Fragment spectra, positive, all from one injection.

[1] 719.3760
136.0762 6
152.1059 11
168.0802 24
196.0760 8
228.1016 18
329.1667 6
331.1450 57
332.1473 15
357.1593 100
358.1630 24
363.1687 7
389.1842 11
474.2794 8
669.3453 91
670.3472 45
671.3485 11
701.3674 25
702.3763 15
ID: [M+H]+, C43H50N4O6, COC(=O)C1CC23CCOC2C2(CC4CC56CCOC5CCN5CCC7(c8cccc(OC)c8N(C2)C47O)C56)CN2CCC4(C1=Nc1ccccc14)C23, Vobtusine [level 2].
Peak formulas, by exact mass: m/z 701.3674 C43H49N4O5+ (H2O lost) | m/z 669.3453 C42H45N4O4+ (CH6O2 lost) | m/z 357.1593 C23H21N2O2+ | m/z 329.1667 C22H21N2O+ | m/z 228.1016 C14H14NO2+ | m/z 196.0760 C13H10NO+ | m/z 168.0802 C12H10N+ | m/z 152.1059 C9H14NO+ | m/z 136.0762 C8H10NO+

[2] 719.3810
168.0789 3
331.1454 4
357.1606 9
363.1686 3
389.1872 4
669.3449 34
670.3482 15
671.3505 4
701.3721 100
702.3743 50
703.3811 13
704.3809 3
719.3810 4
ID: Vobtusine, C43H50N4O6, [M+H]+, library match (level 2). SMILES COC(=O)C1CC23CCOC2C2(CC4CC56CCOC5CCN5CCC7(c8cccc(OC)c8N(C2)C47O)C56)CN2CCC4(C1=Nc1ccccc14)C23.
Peak formulas, by exact mass: m/z 719.3810 C43H51N4O6+ (precursor) | m/z 701.3721 C43H49N4O5+ (H2O lost) | m/z 669.3449 C42H45N4O4+ (CH6O2 lost) | m/z 168.0789 C12H10N+

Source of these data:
Study design: A spectral library of 172 monoterpene indole alkaloid reference compounds was recorded by LC-MS/MS from eight natural product laboratories. Each run is a single pure standard; the library was validated by dereplicating a Catharanthus roseus leaf extract.
Material: standard: Vobtusine
Extract: methanol
Run type: standard
Method: Agilent 6530 ESI-Q-TOF positive mode, C18, MS/MS 30/50/70 eV
Study: MetaboLights MTBLS142 - GNPS Collected tandem mass spectrometry data on monoterpene indole alkaloids from natural product chemistry research
Accession: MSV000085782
